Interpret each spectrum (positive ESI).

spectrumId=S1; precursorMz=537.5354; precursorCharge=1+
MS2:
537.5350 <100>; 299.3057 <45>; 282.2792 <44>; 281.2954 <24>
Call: The ion is C34H69N2O2+. Likely class: Fatty Acyls. Retention time: 8.9 min. Collision energy 21.
Peak assignments: 537.5350: precursor; 299.3057: C18H39N2O+; 282.2792: C18H36NO+; 281.2954: C18H37N2+

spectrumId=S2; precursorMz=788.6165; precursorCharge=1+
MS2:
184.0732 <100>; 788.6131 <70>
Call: [M+H]+ of PC 36:1, C44H86NO8P. Retention time: 8.8 min. Collision energy 21.
Peak assignments: 788.6131: precursor; 184.0732: C5H15NO4P+

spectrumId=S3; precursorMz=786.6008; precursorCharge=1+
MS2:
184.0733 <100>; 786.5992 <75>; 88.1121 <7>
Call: PC 36:2, C44H84NO8P, [M+H]+; phosphatidylcholine by its class-specific fragments. Retention time: 8.9 min. Collision energy 21.
Peak assignments: 786.5992: precursor; 184.0733: C5H15NO4P+; 88.1121: C5H14N+

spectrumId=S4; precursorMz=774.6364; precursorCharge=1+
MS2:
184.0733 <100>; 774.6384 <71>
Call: Lipid: PC O-36:1 (C44H88NO7P, [M+H]+). Retention time: 8.8 min. Collision energy 21.
Peak assignments: 774.6384: precursor; 184.0733: C5H15NO4P+

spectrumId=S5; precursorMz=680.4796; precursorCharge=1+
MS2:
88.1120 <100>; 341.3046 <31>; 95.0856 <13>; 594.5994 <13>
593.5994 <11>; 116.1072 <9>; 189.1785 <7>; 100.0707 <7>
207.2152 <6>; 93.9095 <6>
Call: The ion is C42H67NO4P+. Another ion of the same compound would help confirm this. Retention time: 8.8 min. Collision energy 21.
Peak assignments: 95.0856: C7H11+

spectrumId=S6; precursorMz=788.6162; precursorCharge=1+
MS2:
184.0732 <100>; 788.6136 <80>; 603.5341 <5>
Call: [M+H]+ of PC 36:1, C44H86NO8P. Retention time: 9.0 min. Collision energy 21.
Peak assignments: 788.6136: precursor; 603.5341: C39H71O4+; 184.0732: C5H15NO4P+

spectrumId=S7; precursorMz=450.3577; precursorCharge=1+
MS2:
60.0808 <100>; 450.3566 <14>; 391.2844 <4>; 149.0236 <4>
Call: The ion is C27H48NO4+. Retention time: 8.9 min. Collision energy 21.
Peak assignments: 450.3566: precursor; 391.2844: C24H39O4+ (C3H9N lost); 149.0236: C8H5O3+; 60.0808: C3H10N+

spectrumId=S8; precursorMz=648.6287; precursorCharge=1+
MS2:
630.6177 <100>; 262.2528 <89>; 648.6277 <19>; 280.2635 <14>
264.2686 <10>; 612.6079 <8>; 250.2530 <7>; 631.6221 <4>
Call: C42H82NO3+; most likely C42H81NO3 as [M+H]+. No structure assigned. Likely class: Sphingolipids. Retention time: 9.0 min. Collision energy 21.
Peak assignments: 648.6277: precursor; 630.6177: C42H80NO2+ (H2O lost); 612.6079: C42H78NO+ (2 H2O lost); 280.2635: C18H34NO+; 264.2686: C18H34N+; 262.2528: C18H32N+; 250.2530: C17H32N+

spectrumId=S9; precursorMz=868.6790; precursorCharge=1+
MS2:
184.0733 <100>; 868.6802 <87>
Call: Lipid: PC 42:3 (C50H94NO8P, [M+H]+). Retention time: 8.9 min. Collision energy 21.
Peak assignments: 868.6802: precursor; 184.0733: C5H15NO4P+

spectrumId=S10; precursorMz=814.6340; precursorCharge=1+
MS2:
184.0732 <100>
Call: C46H89NO8P+; most likely C46H88NO8P as [M+H]+. No structure assigned. Likely class: Glycerophospholipids. Retention time: 8.8 min. Collision energy 21.
Peak assignments: 184.0732: C5H15NO4P+

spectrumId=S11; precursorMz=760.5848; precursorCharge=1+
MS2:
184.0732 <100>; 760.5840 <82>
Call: Lipid: PC 34:1 (C42H82NO8P, [M+H]+). Retention time: 8.9 min. Collision energy 21.
Peak assignments: 760.5840: precursor; 184.0732: C5H15NO4P+

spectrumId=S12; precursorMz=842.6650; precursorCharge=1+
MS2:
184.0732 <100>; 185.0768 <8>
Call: C48H93NO8P+; most likely C48H92NO8P as [M+H]+. No structure assigned. Likely class: Glycerophospholipids. Retention time: 8.9 min. Collision energy 21.
Peak assignments: 184.0732: C5H15NO4P+

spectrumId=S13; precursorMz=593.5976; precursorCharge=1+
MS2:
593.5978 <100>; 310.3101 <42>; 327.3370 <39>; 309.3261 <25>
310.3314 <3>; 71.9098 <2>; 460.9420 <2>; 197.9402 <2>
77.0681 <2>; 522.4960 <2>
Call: The ion is C38H77N2O2+. Likely class: Fatty Acyls. Retention time: 8.8 min. Collision energy 21.
Peak assignments: 593.5978: precursor; 327.3370: C20H43N2O+; 310.3101: C20H40NO+; 309.3261: C20H41N2+

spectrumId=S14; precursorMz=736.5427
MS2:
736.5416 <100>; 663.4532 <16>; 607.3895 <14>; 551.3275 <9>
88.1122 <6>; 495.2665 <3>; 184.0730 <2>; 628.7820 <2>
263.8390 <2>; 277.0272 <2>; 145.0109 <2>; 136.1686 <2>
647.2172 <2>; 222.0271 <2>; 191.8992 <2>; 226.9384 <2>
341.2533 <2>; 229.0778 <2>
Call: Unassigned. Retention time: 9.0 min. Collision energy 21.

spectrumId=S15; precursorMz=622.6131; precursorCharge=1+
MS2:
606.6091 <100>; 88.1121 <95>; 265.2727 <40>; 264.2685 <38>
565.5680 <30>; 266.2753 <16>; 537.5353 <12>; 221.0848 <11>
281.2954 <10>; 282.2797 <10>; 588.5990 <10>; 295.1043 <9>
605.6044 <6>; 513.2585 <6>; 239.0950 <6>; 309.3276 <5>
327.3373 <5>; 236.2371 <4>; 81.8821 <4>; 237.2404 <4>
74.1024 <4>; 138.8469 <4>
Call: Head-group and chain ions give ceramide: Cer 18:1;O2/22:0, C40H79NO3, [M+H]+. Retention time: 8.8 min. Collision energy 21.
Peak assignments: 282.2797: C18H36NO+; 264.2685: C18H34N+; 236.2371: C16H30N+; 88.1121: C5H14N+

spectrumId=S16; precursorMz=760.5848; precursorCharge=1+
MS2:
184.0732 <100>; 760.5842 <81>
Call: C42H83NO8P+; most likely C42H82NO8P as [M+H]+. No structure assigned. Likely class: Glycerophospholipids. Retention time: 8.8 min. Collision energy 21.
Peak assignments: 760.5842: precursor; 184.0732: C5H15NO4P+

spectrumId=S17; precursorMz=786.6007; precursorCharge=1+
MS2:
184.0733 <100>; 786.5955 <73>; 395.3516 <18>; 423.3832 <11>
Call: Level 3: PC 36:2 | C44H84NO8P | [M+H]+. Retention time: 9.0 min. Collision energy 21.
Peak assignments: 786.5955: precursor; 423.3832: C27H51O3+; 395.3516: C25H47O3+; 184.0733: C5H15NO4P+

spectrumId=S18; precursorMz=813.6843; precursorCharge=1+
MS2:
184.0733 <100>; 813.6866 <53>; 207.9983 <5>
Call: Lipid: SM 42:2;O2 (C47H93N2O6P, [M+H]+). Only the total of carbons and double bonds is known. Retention time: 9.0 min. Collision energy 21.
Peak assignments: 813.6866: precursor; 184.0733: C5H15NO4P+

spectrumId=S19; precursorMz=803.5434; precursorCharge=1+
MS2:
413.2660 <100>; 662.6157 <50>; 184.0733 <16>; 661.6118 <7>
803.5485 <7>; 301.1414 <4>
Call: The ion is C48H76NaO8+. Likely class: Benzene and substituted derivatives. Retention time: 8.8 min. Collision energy 21.
Peak assignments: 803.5485: precursor; 413.2660: C24H38NaO4+; 301.1414: C16H22NaO4+; 184.0733: C9H12O4+•

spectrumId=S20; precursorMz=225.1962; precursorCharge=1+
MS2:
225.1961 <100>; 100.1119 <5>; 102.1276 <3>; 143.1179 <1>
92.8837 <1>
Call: Best structure, with high confidence: Dicyclohexylurea, O=C(NC1CCCCC1)NC1CCCCC1 (C13H24N2O, [M+H]+). Likely class: Organic carbonic acids and derivatives. Retention time: 9.0 min. Collision energy 21.
Chance of each structure for C13H24N2O [M+H]+: 92% Dicyclohexylurea, O=C(NC1CCCCC1)NC1CCCCC1; 8% other
Peak assignments: 225.1961: precursor; 143.1179: C7H15N2O+ (C6H10 lost); 102.1276: C6H16N+; 100.1119: C6H14N+

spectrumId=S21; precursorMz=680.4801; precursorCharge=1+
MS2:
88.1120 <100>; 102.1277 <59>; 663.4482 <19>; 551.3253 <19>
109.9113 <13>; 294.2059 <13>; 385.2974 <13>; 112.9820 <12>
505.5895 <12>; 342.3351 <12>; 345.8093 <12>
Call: The ion is C42H67NO4P+. Another ion of the same compound would help confirm this. Retention time: 9.0 min. Collision energy 21.

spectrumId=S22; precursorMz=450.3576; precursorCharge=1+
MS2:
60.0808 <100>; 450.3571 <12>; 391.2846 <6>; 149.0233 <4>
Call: The ion is C27H48NO4+. Retention time: 9.0 min. Collision energy 21.
Peak assignments: 450.3571: precursor; 391.2846: C24H39O4+ (C3H9N lost); 149.0233: C8H5O3+; 60.0808: C3H10N+

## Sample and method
Source: Homo sapiens; human cytomegalovirus
Mass spectrometer: Thermo Orbitrap Exploris 240
Strain: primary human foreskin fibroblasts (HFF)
Method: positive mode, reversed phase C18
Treatment: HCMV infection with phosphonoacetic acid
Time: 72 hours post infection
Dose: 100 ug/mL
Material: cultured primary fibroblast cells
Dataset: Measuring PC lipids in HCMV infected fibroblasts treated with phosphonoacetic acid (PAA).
